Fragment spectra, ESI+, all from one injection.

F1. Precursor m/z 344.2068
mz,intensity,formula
344.2065,674,C17H30NO6+ precursor
327.2013,149,
239.1278,216,C13H19O4+ loss of C4H11NO2
231.1705,76,
213.1596,319,
204.0718,80,
185.1647,859,
182.0585,122,
177.1118,85,C8H17O4+ loss of C9H13NO2
165.0908,161,C10H13O2+ loss of C7H17NO4
160.0454,172,
147.0802,96,C10H11O+ loss of C7H19NO5
138.0324,171,
137.0959,148,C9H13O+
133.0858,425,
119.0855,149,C9H11+
95.0854,286,C7H11+
89.0597,741,C4H9O2+
86.0964,999,C5H12N+
85.0284,454,C4H5O2+
72.0810,518,C4H10N+
60.0812,149,C3H10N+
Call: Lipid: CAR 10:2;O2 (C17H29NO6, [M+H]+). tR 3.1 min.

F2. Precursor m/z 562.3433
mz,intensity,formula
337.1689,34,
219.1223,44,C10H19O5+
177.1121,45,C8H17O4+
175.0964,119,C8H15O4+
175.0605,55,C7H11O5+
133.0858,169,
131.0702,187,C6H11O3+
113.0596,82,C6H9O2+
103.0389,118,C4H7O3+
89.0597,328,C4H9O2+
87.0441,999,C4H7O2+
86.0965,56,
73.0287,40,C3H5O2+
70.0654,48,
59.0495,33,
Call: Ion C24H52NO13+, likely [M+NH4]+ of C24H48O13; structure open. Likely class: Organooxygen compounds. Estimated probability 0.96. tR 3.1 min.
Chance of each structure for C24H48O13 [M+NH4]+: CC(=O)OCCOCCOCCOCCOCCOCCOCCOCCOCCOCCOCCO (in silico) 22%; other 78%

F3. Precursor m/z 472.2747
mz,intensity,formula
472.2753,121,C20H42NO11+ precursor
447.3483,33,
235.1179,33,
215.0741,33,
207.1229,42,C9H19O5+
191.0912,60,C8H15O5+
177.1121,111,C8H17O4+
175.0964,107,C8H15O4+
147.0650,128,C6H11O4+
133.0858,533,
131.0702,170,C6H11O3+
121.0858,44,C5H13O3+
103.0753,68,C5H11O2+
103.0389,999,C4H7O3+
89.0597,874,C4H9O2+
87.0441,688,C4H7O2+
86.0964,62,
73.0287,36,
70.0653,45,
59.0495,65,C3H7O+
Call: Best ion formula, uncertain: C20H42NO11+. Estimated probability 0.85. tR 3.1 min.

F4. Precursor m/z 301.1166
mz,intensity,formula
301.1188,131,C16H17N2O4+ precursor
283.1071,557,C16H15N2O3+ loss of H2O
256.1170,56,
256.0953,437,
255.1125,999,C15H15N2O2+ loss of CH2O2
242.1016,81,
241.0970,869,C14H13N2O2+ loss of C2H4O2
240.0887,138,C14H12N2O2+•
229.0971,164,C13H13N2O2+ loss of C3H4O2
228.1038,41,
227.1177,194,C14H15N2O+ loss of C2H2O3
227.0819,99,C13H11N2O2+ loss of C3H6O2
226.0734,221,C13H10N2O2+•
213.1022,104,C13H13N2O+ loss of C3H4O3
210.0917,42,C14H12NO+ loss of C2H5NO3
180.1018,118,C10H14NO2+ loss of C6H3NO2
133.0858,69,
122.0600,44,C7H8NO+ loss of C9H9NO3
89.0597,163,
86.0964,101,
84.0808,44,C5H10N+
70.0654,45,C4H8N+
Call: Composition C16H17N2O4+; not identified further. Estimated probability 1.00. tR 3.1 min.
Chance of each structure for C16H16N2O4 [M+H]+: C=CC1=C(C)C(=CC2=NC(=O)C(CCC(=O)O)=C2C)NC1=O 8%; C=CC1=C(C)C(=O)NC1=CC1=C(C)C(=CCC(=O)O)C(=O)N1 (in silico) 6%; CCc1cc(=O)n(C)c2c1C(=O)C1=C(NC(O)C=C1C)C2=O 3%; other 83%

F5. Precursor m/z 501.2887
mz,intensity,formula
177.1121,45,C8H17O4+
133.0859,215,
131.0704,42,C6H11O3+
115.0753,176,C6H11O2+
113.0597,33,
89.0597,440,C4H9O2+
87.0441,999,C4H7O2+
73.0287,60,C3H5O2+
Call: Composition C22H45O12+; not identified further. Estimated probability 0.95. tR 3.2 min.

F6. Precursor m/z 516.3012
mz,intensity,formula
516.3032,76,C22H46NO12+ precursor
447.3464,52,
336.2398,46,
235.1176,34,
217.1069,38,
191.0912,66,C8H15O5+
177.1120,122,C8H17O4+
175.0964,79,C8H15O4+
173.0805,33,
147.0652,125,C6H11O4+
133.0858,575,
131.0703,158,C6H11O3+
126.0220,37,
121.0859,51,C5H13O3+
115.0753,44,C6H11O2+
103.0753,69,C5H11O2+
103.0389,972,C4H7O3+
89.0597,999,C4H9O2+
87.0441,617,C4H7O2+
73.0286,52,C3H5O2+
70.0654,46,
59.0495,86,C3H7O+
Call: Ion C22H46NO12+, likely [M+NH4]+ of C22H42O12; structure open. Estimated probability 0.92. tR 3.2 min.
Chance of each structure for C22H42O12 [M+NH4]+: O=C(O)CCCCC(=O)OCCOCCOCCOCCOCCOCCOCCOCCO 49%; other 51%

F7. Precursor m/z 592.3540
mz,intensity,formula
487.1676,44,
263.1387,36,
205.1073,65,C9H17O5+
177.1121,130,C8H17O4+
134.0892,35,
133.0859,563,
131.0704,34,
117.0545,82,C5H9O3+
103.0753,42,C5H11O2+
103.0390,53,C4H7O3+
90.0630,39,
89.0597,999,C4H9O2+
87.0441,168,C4H7O2+
73.0650,31,
73.0286,877,C3H5O2+
70.0654,51,
59.0496,45,C3H7O+
Call: Ion C25H54NO14+, likely [M+NH4]+ of C25H50O14; structure open. Likely class: Carboxylic acids and derivatives. Estimated probability 0.97. tR 3.2 min.
Chance of each structure for C25H50O14 [M+NH4]+: O=COCCOCCOCCOCCOCCOCCOCCOCCOCCOCCOCCOCCO (in silico) 19%; COC(=O)COCCOCCOCCOCCOCCOCCOCCOCCOCCOCCOCCO 5%; O=C(O)CCOCCOCCOCCOCCOCCOCCOCCOCCOCCOCCOCCO 4%; other 72%

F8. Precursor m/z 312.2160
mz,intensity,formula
312.2160,374,C17H30NO4+ precursor
253.1432,57,C14H21O4+ loss of C3H9N
151.1117,34,
144.1019,34,
133.1011,39,
109.1011,82,C8H13+
85.0284,999,C4H5O2+
81.0700,35,
60.0812,137,C3H10N+
Call: Fragments are those of a acylcarnitine. Mass fits CAR 10:2, C17H29NO4, as [M+H]+. tR 3.3 min.

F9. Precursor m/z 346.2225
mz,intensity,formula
346.2227,879,C17H32NO6+ precursor
287.1483,192,C14H23O6+ loss of C3H9N
269.1376,37,
241.1433,52,C13H21O4+ loss of C4H11NO2
204.1313,36,
203.1276,620,C10H19O4+ loss of C7H13NO2
185.1171,90,C10H17O3+ loss of C7H15NO3
149.0960,38,
144.1019,73,C7H14NO2+
139.1117,375,C9H15O+
121.1011,178,C9H13+
93.0698,37,
85.0285,999,C4H5O2+
81.0700,65,C6H9+
69.0701,31,
60.0812,276,C3H10N+
Call: CAR 10:1;O2, C17H31NO6, [M+H]+; acylcarnitine by its class-specific fragments. tR 3.3 min.

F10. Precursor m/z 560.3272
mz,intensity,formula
447.3488,49,
305.1597,47,C14H25O7+
261.1331,117,C12H21O6+
217.1070,133,C10H17O5+
177.1122,146,C8H17O4+
173.0808,677,C8H13O4+
159.1169,74,C12H15+
155.0702,341,C8H11O3+
143.1175,47,
133.0859,563,
131.0703,80,C6H11O3+
126.0218,157,
111.0439,92,C6H7O2+
103.0754,48,C5H11O2+
103.0389,330,C4H7O3+
101.0709,100,
89.0597,999,C4H9O2+
87.0441,337,C4H7O2+
86.0965,58,
73.0286,50,C3H5O2+
70.0655,47,
59.0495,77,C3H7O+
Call: Ion C24H50NO13+, likely [M+NH4]+ of C24H46O13; structure open. Estimated probability 0.98. tR 3.3 min.
Chance of each structure for C24H46O13 [M+NH4]+: O=C(O)CCCCC(=O)OCCOCCOCCOCCOCCOCCOCCOCCOCCO 42%; other 58%

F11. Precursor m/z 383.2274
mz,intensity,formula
323.1451,37,
323.0918,62,
263.0698,78,
251.1502,44,
223.1556,42,
177.1122,47,C8H17O4+
175.0961,94,C8H15O4+
133.0860,334,
131.0703,214,C6H11O3+
120.0807,39,
116.0708,48,
110.0714,107,
103.0754,97,C5H11O2+
103.0390,36,
89.0597,721,C4H9O2+
87.0441,999,C4H7O2+
86.0966,85,
85.0286,64,C4H5O2+
81.0701,52,C6H9+
73.0285,70,C3H5O2+
70.0655,94,
59.0496,108,C3H7O+
Call: Ion C17H35O9+, likely [M+H]+ of C17H34O9; structure open. Estimated probability 0.90. tR 3.4 min.
Chance of each structure for C17H34O9 [M+H]+: COCCOCCOCCOCCOCCOCCOCCC(=O)OC 13%; 2-methoxy-1,4,7,10,13,16,19,22-octaoxacyclotetracosane, COC1COCCOCCOCCOCCOCCOCCOCCO1 6%; other 81%

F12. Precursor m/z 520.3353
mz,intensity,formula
447.3476,35,
177.1121,128,C8H17O4+
133.0859,532,
131.0703,51,C6H11O3+
89.0597,999,C4H9O2+
87.0441,363,C4H7O2+
Call: undecaethylene glycol, OCCOCCOCCOCCOCCOCCOCCOCCOCCOCCOCCO or a close isomer (C22H46O12, [M+NH4]+). Likely class: Organooxygen compounds. Estimated probability 0.96. tR 3.4 min.
Chance of each structure for C22H46O12 [M+NH4]+: undecaethylene glycol, OCCOCCOCCOCCOCCOCCOCCOCCOCCOCCOCCO 48%; other 52%

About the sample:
Organism or sample type: Homo sapiens
Mass spectrometer: Q Exactive
Study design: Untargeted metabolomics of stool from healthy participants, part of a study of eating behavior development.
Extract: ethanol-water (9:1)
Material: stool
Method: C18 RP-UHPLC, Q Exactive, positive mode
Clinical group: healthy
Project: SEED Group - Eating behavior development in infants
Keywords: Metabolomics
MassIVE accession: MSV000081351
